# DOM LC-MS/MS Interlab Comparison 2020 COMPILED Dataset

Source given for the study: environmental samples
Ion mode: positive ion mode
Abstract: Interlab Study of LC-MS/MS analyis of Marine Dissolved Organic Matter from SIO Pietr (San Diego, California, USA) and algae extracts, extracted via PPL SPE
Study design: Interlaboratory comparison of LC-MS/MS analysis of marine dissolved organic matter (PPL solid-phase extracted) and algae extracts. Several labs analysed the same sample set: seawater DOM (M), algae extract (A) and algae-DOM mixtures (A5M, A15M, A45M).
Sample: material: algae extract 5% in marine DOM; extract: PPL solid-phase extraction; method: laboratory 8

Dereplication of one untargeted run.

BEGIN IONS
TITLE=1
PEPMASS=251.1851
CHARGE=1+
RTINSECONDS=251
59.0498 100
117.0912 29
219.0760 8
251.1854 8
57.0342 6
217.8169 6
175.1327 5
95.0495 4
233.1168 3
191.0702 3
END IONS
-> C12H27O5+; most likely C12H26O5 as [M+H]+. No structure assigned.
Possible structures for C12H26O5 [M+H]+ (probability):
- Tetrapropylene glycol, CC(O)COC(C)COC(C)COC(C)CO 0.23
- CC(O)COCC(C)OC(C)COCC(C)O 0.11
- something else 0.66
Fragment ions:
- 251.1854 C12H27O5+ (precursor)
- 175.1327 C9H19O3+ loss of C3H8O2
- 117.0912 C6H13O2+
- 95.0495 C6H7O+
- 59.0498 C3H7O+
- 57.0342 C3H5O+

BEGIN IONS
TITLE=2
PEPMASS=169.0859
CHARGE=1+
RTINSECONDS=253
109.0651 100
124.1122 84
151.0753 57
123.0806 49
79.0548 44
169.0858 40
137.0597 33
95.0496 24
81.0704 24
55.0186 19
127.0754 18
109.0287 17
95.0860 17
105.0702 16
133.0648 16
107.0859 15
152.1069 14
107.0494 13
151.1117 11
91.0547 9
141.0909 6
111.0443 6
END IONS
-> Ion formula C9H13O3+; adduct and structure open.
Possible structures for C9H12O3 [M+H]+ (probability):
- 3-methyl-2-(3-oxobutyl)-2H-furan-5-one, CC(=O)CCC1OC(=O)C=C1C 0.09
- Epoxyoxophorone, CC1(C)CC(=O)C2OC2(C)C1=O 0.04
- 2-(3-oxobutyl)cyclopentane-1,3-dione, CC(=O)CCC1C(=O)CCC1=O 0.03
- CC(=O)CCC1=C(C)COC1=O (in silico) 0.03
- something else 0.81
Fragment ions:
- 169.0858 C9H13O3+ (precursor)
- 151.0753 C9H11O2+ loss of H2O
- 141.0909 C8H13O2+ loss of CO
- 137.0597 C8H9O2+ loss of CH4O
- 133.0648 C9H9O+ loss of 2 H2O
- 127.0754 C7H11O2+ loss of C2H2O
- 123.0806 C8H11O+ loss of CH2O2
- 111.0443 C6H7O2+ loss of C3H6O
- 109.0651 C7H9O+ loss of C2H4O2
- 109.0287 C6H5O2+ loss of C3H8O
- 107.0859 C8H11+ loss of CH2O3
- 107.0494 C7H7O+ loss of C2H6O2
- 105.0702 C8H9+ loss of CH2O2 + H2O
- 95.0860 C7H11+ loss of C2H2O3
- 95.0496 C6H7O+ loss of C3H6O2
- 91.0547 C7H7+ loss of C2H6O3
- 81.0704 C6H9+ loss of C3H4O3
- 79.0548 C6H7+ loss of C3H6O3
- 55.0186 C3H3O+

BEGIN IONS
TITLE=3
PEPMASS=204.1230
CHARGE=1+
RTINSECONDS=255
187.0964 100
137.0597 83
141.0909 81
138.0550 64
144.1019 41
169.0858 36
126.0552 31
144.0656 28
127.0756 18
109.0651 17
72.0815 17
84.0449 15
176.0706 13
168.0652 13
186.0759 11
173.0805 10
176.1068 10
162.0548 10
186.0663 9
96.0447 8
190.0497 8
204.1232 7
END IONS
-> Ion formula C9H18NO4+; adduct and structure open.
Fragment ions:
- 204.1232 C9H18NO4+ (precursor)
- 187.0964 C9H15O4+ loss of NH3
- 173.0805 C8H13O4+ loss of CH5N
- 169.0858 C9H13O3+ loss of H2O + NH3
- 144.1019 C7H14NO2+ loss of C2H4O2
- 144.0656 C6H10NO3+ loss of C3H8O
- 141.0909 C8H13O2+ loss of CH5NO2
- 138.0550 C7H8NO2+ loss of C2H10O2
- 137.0597 C8H9O2+ loss of CH9NO2
- 127.0756 C7H11O2+ loss of C2H7NO2
- 126.0552 C6H8NO2+ loss of C3H10O2
- 109.0651 C7H9O+ loss of C2H9NO3
- 96.0447 C5H6NO+
- 84.0449 C4H6NO+
- 72.0815 C4H10N+

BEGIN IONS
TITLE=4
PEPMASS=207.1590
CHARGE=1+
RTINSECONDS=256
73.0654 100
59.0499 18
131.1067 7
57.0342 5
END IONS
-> C10H23O4+; most likely C10H22O4 as [M+H]+. No structure assigned.
Possible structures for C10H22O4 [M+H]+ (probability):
- COCC(C)OCC(C)OCC(C)O 0.44
- 2-[2-(2-methoxypropoxy)propoxy]propan-1-ol, COC(C)COC(C)COC(C)CO 0.04
- something else 0.52
Fragment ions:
- 131.1067 C7H15O2+ loss of C3H8O2
- 73.0654 C4H9O+
- 59.0499 C3H7O+
- 57.0342 C3H5O+

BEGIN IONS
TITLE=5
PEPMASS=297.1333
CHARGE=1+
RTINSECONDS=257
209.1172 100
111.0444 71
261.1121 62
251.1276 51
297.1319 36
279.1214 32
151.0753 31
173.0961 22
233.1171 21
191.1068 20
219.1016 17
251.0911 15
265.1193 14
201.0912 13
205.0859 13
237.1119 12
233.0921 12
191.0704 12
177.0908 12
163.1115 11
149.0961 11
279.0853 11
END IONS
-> C15H21O6+; most likely C15H20O6 as [M+H]+. No structure assigned.
Possible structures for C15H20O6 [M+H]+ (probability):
- Cyclocalopin A, CC1=CCC2(C(O)C1=O)C1C(C)COC(=O)C1OC2(C)O 0.11
- something else 0.89
Fragment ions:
- 297.1319 C15H21O6+ (precursor)
- 261.1121 C15H17O4+ loss of 2 H2O
- 251.1276 C14H19O4+ loss of CH2O2
- 251.0911 C13H15O5+ loss of C2H6O
- 237.1119 C13H17O4+ loss of C2H4O2
- 233.1171 C14H17O3+ loss of CH2O2 + H2O
- 219.1016 C13H15O3+ loss of C2H6O3
- 209.1172 C12H17O3+ loss of C3H4O3
- 205.0859 C12H13O3+ loss of C3H8O3
- 201.0912 C13H13O2+ loss of C2H8O4
- 191.1068 C12H15O2+
- 191.0704 C11H11O3+
- 177.0908 C11H13O2+
- 173.0961 C12H13O+
- 163.1115 C11H15O+
- 151.0753 C9H11O2+
- 149.0961 C10H13O+
- 111.0444 C6H7O2+

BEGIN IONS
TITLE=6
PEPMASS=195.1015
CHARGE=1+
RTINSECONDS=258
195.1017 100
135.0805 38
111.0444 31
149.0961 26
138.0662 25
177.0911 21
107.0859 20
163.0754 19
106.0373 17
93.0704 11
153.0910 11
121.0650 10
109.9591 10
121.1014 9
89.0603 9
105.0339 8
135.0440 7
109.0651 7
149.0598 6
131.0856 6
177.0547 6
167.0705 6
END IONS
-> Ion formula C11H15O3+; adduct and structure open.
Fragment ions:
- 195.1017 C11H15O3+ (precursor)
- 177.0911 C11H13O2+ loss of H2O
- 167.0705 C9H11O3+ loss of C2H4
- 163.0754 C10H11O2+ loss of CH4O
- 153.0910 C9H13O2+ loss of C2H2O
- 149.0961 C10H13O+ loss of CH2O2
- 149.0598 C9H9O2+ loss of C2H6O
- 135.0805 C9H11O+ loss of C2H4O2
- 135.0440 C8H7O2+ loss of C3H8O
- 131.0856 C10H11+ loss of CH2O2 + H2O
- 121.1014 C9H13+ loss of C2H2O3
- 121.0650 C8H9O+ loss of C3H6O2
- 111.0444 C6H7O2+ loss of C5H8O
- 109.0651 C7H9O+ loss of C4H6O2
- 107.0859 C8H11+ loss of C3H4O3
- 105.0339 C7H5O+ loss of C4H10O2
- 93.0704 C7H9+

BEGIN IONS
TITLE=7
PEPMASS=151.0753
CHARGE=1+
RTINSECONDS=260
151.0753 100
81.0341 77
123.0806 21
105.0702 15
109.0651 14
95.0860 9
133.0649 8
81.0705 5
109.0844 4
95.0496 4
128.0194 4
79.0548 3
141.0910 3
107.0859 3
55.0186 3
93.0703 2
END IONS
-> Ion formula C9H11O2+; adduct and structure open.
Fragment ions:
- 151.0753 C9H11O2+ (precursor)
- 133.0649 C9H9O+ loss of H2O
- 123.0806 C8H11O+ loss of CO
- 109.0651 C7H9O+ loss of C2H2O
- 105.0702 C8H9+ loss of CH2O2
- 95.0860 C7H11+ loss of C2O2
- 95.0496 C6H7O+ loss of C3H4O
- 81.0705 C6H9+ loss of C3H2O2
- 81.0341 C5H5O+ loss of C4H6O
- 79.0548 C6H7+ loss of C3H4O2

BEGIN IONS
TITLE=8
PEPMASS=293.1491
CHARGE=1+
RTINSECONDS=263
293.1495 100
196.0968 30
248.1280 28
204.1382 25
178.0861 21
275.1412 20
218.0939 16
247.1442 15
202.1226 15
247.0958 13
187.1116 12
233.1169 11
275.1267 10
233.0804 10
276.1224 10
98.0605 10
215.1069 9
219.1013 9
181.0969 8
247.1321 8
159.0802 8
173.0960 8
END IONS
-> C15H21N2O4+; most likely C15H20N2O4 as [M+H]+. No structure assigned.
Fragment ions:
- 293.1495 C15H21N2O4+ (precursor)
- 248.1280 C14H18NO3+ loss of CH3NO
- 247.1442 C14H19N2O2+ loss of CH2O2
- 233.1169 C14H17O3+ loss of CH4N2O
- 233.0804 C13H13O4+ loss of C2H8N2
- 219.1013 C13H15O3+ loss of C2H6N2O
- 218.0939 C13H14O3+•
- 215.1069 C14H15O2+ loss of CH6N2O2
- 204.1382 C13H18NO+ loss of C2H3NO3
- 202.1226 C13H16NO+ loss of C2H5NO3
- 196.0968 C10H14NO3+ loss of C5H7NO
- 187.1116 C13H15O+
- 181.0969 C9H13N2O2+
- 178.0861 C10H12NO2+
- 173.0960 C12H13O+
- 159.0802 C11H11O+
- 98.0605 C5H8NO+

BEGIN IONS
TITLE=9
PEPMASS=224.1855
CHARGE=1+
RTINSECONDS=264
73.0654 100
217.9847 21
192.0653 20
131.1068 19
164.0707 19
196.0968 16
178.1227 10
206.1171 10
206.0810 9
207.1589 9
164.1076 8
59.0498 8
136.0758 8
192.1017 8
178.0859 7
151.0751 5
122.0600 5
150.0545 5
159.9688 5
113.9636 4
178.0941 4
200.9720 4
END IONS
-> C10H26NO4+; most likely C10H22O4 as [M+NH4]+. No structure assigned.
Fragment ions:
- 207.1589 C10H23O4+ loss of NH3
- 131.1068 C7H15O2+ loss of C3H11NO2
- 73.0654 C4H9O+
- 59.0498 C3H7O+

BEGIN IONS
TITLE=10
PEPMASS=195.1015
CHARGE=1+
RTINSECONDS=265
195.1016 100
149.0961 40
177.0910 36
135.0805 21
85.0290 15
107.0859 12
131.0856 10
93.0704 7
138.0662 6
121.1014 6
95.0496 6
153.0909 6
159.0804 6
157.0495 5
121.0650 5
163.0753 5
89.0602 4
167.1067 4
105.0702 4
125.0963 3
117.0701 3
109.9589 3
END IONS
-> Ion formula C11H15O3+; adduct and structure open.
Fragment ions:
- 195.1016 C11H15O3+ (precursor)
- 177.0910 C11H13O2+ loss of H2O
- 167.1067 C10H15O2+ loss of CO
- 163.0753 C10H11O2+ loss of CH4O
- 159.0804 C11H11O+ loss of 2 H2O
- 153.0909 C9H13O2+ loss of C2H2O
- 149.0961 C10H13O+ loss of CH2O2
- 135.0805 C9H11O+ loss of C2H4O2
- 131.0856 C10H11+ loss of CH2O2 + H2O
- 125.0963 C8H13O+ loss of C3H2O2
- 121.1014 C9H13+ loss of C2H2O3
- 121.0650 C8H9O+ loss of C3H6O2
- 117.0701 C9H9+ loss of C2H6O3
- 107.0859 C8H11+ loss of C3H4O3
- 105.0702 C8H9+ loss of C3H6O3
- 95.0496 C6H7O+
- 93.0704 C7H9+
- 85.0290 C4H5O2+

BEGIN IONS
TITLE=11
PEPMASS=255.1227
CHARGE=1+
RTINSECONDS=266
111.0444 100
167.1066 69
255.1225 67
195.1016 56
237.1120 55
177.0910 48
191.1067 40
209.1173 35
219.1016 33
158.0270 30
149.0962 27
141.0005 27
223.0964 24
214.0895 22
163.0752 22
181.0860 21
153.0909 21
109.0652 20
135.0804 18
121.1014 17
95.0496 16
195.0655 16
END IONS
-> C13H19O5+; most likely C13H18O5 as [M+H]+. No structure assigned.
Possible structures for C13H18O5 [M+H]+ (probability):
- CC(=O)C(CC(=O)O)C1=C(O)CC(C)(C)CC1=O 0.12
- something else 0.88
Fragment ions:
- 255.1225 C13H19O5+ (precursor)
- 237.1120 C13H17O4+ loss of H2O
- 223.0964 C12H15O4+ loss of CH4O
- 219.1016 C13H15O3+ loss of 2 H2O
- 209.1173 C12H17O3+ loss of CH2O2
- 195.1016 C11H15O3+ loss of C2H4O2
- 195.0655 C10H11O4+ loss of C3H8O
- 191.1067 C12H15O2+ loss of CH2O2 + H2O
- 181.0860 C10H13O3+ loss of C3H6O2
- 177.0910 C11H13O2+ loss of C2H6O3
- 167.1066 C10H15O2+ loss of C3H4O3
- 163.0752 C10H11O2+ loss of C3H8O3
- 153.0909 C9H13O2+
- 149.0962 C10H13O+
- 135.0804 C9H11O+
- 121.1014 C9H13+
- 111.0444 C6H7O2+
- 109.0652 C7H9O+
- 95.0496 C6H7O+

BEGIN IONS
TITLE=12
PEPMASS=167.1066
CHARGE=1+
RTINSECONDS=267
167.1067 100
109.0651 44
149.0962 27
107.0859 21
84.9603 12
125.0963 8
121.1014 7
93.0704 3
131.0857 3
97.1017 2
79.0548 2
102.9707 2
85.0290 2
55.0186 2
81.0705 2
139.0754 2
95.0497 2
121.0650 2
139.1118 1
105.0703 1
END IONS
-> Ion formula C10H15O2+; adduct and structure open.
Fragment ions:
- 167.1067 C10H15O2+ (precursor)
- 149.0962 C10H13O+ loss of H2O
- 131.0857 C10H11+ loss of 2 H2O
- 125.0963 C8H13O+ loss of C2H2O
- 121.1014 C9H13+ loss of CH2O2
- 109.0651 C7H9O+ loss of C3H6O
- 107.0859 C8H11+ loss of C2H4O2
- 97.1017 C7H13+ loss of C3H2O2
- 93.0704 C7H9+ loss of C3H6O2
- 85.0290 C4H5O2+ loss of C6H10
- 81.0705 C6H9+ loss of C4H6O2
- 79.0548 C6H7+ loss of C4H8O2
- 55.0186 C3H3O+

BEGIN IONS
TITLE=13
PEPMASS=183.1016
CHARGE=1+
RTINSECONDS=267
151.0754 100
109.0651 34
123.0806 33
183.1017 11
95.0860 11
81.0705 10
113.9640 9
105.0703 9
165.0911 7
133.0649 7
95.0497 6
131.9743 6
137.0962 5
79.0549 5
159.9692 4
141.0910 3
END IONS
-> Ion formula C10H15O3+; adduct and structure open.
Fragment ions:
- 183.1017 C10H15O3+ (precursor)
- 165.0911 C10H13O2+ loss of H2O
- 151.0754 C9H11O2+ loss of CH4O
- 137.0962 C9H13O+ loss of CH2O2
- 133.0649 C9H9O+ loss of CH6O2
- 123.0806 C8H11O+ loss of C2H4O2
- 109.0651 C7H9O+ loss of C3H6O2
- 105.0703 C8H9+ loss of C2H6O3
- 95.0860 C7H11+ loss of C3H4O3
- 95.0497 C6H7O+ loss of C4H8O2
- 81.0705 C6H9+
- 79.0549 C6H7+

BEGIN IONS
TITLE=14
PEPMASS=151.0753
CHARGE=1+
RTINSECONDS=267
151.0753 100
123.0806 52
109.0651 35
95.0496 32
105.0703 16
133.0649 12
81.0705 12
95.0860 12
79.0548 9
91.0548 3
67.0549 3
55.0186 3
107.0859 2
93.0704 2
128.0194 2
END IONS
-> Ion formula C9H11O2+; adduct and structure open.
Fragment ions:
- 151.0753 C9H11O2+ (precursor)
- 133.0649 C9H9O+ loss of H2O
- 123.0806 C8H11O+ loss of CO
- 109.0651 C7H9O+ loss of C2H2O
- 107.0859 C8H11+ loss of CO2
- 105.0703 C8H9+ loss of CH2O2
- 95.0860 C7H11+ loss of C2O2
- 95.0496 C6H7O+ loss of C3H4O
- 93.0704 C7H9+ loss of C2H2O2
- 91.0548 C7H7+ loss of C2H4O2
- 81.0705 C6H9+ loss of C3H2O2
- 79.0548 C6H7+ loss of C3H4O2
- 67.0549 C5H7+ loss of C4H4O2
- 55.0186 C3H3O+ loss of C6H8O

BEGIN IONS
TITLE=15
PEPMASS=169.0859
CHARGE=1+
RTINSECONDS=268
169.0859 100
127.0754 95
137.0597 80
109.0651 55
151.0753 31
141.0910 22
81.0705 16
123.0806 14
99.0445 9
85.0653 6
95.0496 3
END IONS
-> Level 3: related to the [M+H-H2O]+ ion of Vanylglycol, COc1cc(C(O)CO)ccc1O, with +H2 (+2.0157 Da). That gives C9H13O3+. The link is tentative.
Fragment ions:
- 169.0859 C9H13O3+ (precursor)
- 151.0753 C9H11O2+ loss of H2O
- 137.0597 C8H9O2+ loss of CH4O
- 127.0754 C7H11O2+ loss of C2H2O
- 123.0806 C8H11O+ loss of CH2O2
- 109.0651 C7H9O+ loss of C2H4O2
- 95.0496 C6H7O+ loss of C3H6O2
- 81.0705 C6H9+ loss of C3H4O3

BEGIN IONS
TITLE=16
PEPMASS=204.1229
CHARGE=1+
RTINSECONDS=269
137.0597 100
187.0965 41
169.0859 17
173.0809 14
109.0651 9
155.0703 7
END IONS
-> Ion formula C9H18NO4+; adduct and structure open.
Fragment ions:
- 187.0965 C9H15O4+ loss of NH3
- 173.0809 C8H13O4+ loss of CH5N
- 169.0859 C9H13O3+ loss of H2O + NH3
- 155.0703 C8H11O3+ loss of CH7NO
- 137.0597 C8H9O2+ loss of CH9NO2
- 109.0651 C7H9O+ loss of C2H9NO3

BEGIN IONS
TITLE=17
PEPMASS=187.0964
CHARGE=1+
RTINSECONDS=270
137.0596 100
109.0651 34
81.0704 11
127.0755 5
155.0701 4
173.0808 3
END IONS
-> Ion formula C9H15O4+; adduct and structure open.
Fragment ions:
- 155.0701 C8H11O3+ loss of CH4O
- 137.0596 C8H9O2+ loss of CH6O2
- 127.0755 C7H11O2+ loss of C2H4O2
- 109.0651 C7H9O+ loss of C2H6O3
- 81.0704 C6H9+

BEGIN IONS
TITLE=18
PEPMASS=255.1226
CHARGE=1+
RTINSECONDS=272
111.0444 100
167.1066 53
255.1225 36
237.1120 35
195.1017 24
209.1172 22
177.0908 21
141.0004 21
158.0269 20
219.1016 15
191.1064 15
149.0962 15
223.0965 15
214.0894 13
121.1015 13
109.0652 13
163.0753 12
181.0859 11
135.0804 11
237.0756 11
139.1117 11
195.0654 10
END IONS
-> Ion formula C13H19O5+; adduct and structure open.
Fragment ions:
- 255.1225 C13H19O5+ (precursor)
- 237.1120 C13H17O4+ loss of H2O
- 223.0965 C12H15O4+ loss of CH4O
- 219.1016 C13H15O3+ loss of 2 H2O
- 209.1172 C12H17O3+ loss of CH2O2
- 195.1017 C11H15O3+ loss of C2H4O2
- 195.0654 C10H11O4+ loss of C3H8O
- 191.1064 C12H15O2+ loss of CH2O2 + H2O
- 181.0859 C10H13O3+ loss of C3H6O2
- 177.0908 C11H13O2+ loss of C2H6O3
- 167.1066 C10H15O2+ loss of C3H4O3
- 163.0753 C10H11O2+ loss of C3H8O3
- 149.0962 C10H13O+
- 139.1117 C9H15O+
- 135.0804 C9H11O+
- 121.1015 C9H13+
- 111.0444 C6H7O2+
- 109.0652 C7H9O+

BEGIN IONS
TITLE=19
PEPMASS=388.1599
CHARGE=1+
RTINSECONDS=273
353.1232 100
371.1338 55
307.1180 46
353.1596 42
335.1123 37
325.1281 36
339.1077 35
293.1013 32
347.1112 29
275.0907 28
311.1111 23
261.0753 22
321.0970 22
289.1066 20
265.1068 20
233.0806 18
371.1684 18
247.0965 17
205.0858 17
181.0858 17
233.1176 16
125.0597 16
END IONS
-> C17H26NO9+; most likely C17H22O9 as [M+NH4]+. No structure assigned.
Fragment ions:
- 371.1338 C17H23O9+ loss of NH3
- 353.1232 C17H21O8+ loss of H2O + NH3
- 339.1077 C16H19O8+ loss of CH7NO
- 335.1123 C17H19O7+ loss of 2 H2O + NH3
- 325.1281 C16H21O7+ loss of CH5NO2
- 321.0970 C16H17O7+ loss of CH9NO2
- 307.1180 C16H19O6+ loss of CH7NO3
- 265.1068 C14H17O5+
- 261.0753 C14H13O5+
- 247.0965 C14H15O4+
- 233.1176 C14H17O3+
- 205.0858 C12H13O3+
- 181.0858 C10H13O3+
- 125.0597 C7H9O2+

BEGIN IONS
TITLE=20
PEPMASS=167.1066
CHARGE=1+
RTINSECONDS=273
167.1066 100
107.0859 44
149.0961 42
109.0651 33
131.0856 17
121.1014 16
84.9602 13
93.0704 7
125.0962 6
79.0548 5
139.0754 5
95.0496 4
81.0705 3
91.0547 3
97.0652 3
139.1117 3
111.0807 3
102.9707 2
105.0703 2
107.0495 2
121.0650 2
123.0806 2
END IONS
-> Ion formula C10H15O2+; adduct and structure open.
Fragment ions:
- 167.1066 C10H15O2+ (precursor)
- 149.0961 C10H13O+ loss of H2O
- 139.1117 C9H15O+ loss of CO
- 139.0754 C8H11O2+ loss of C2H4
- 131.0856 C10H11+ loss of 2 H2O
- 125.0962 C8H13O+ loss of C2H2O
- 123.0806 C8H11O+ loss of C2H4O
- 121.1014 C9H13+ loss of CH2O2
- 121.0650 C8H9O+ loss of C2H6O
- 111.0807 C7H11O+ loss of C3H4O
- 109.0651 C7H9O+ loss of C3H6O
- 107.0859 C8H11+ loss of C2H4O2
- 107.0495 C7H7O+ loss of C3H8O
- 105.0703 C8H9+ loss of C2H6O2
- 97.0652 C6H9O+ loss of C4H6O
- 95.0496 C6H7O+ loss of C4H8O
- 93.0704 C7H9+ loss of C3H6O2
- 91.0547 C7H7+ loss of C3H8O2
- 81.0705 C6H9+ loss of C4H6O2
- 79.0548 C6H7+ loss of C4H8O2
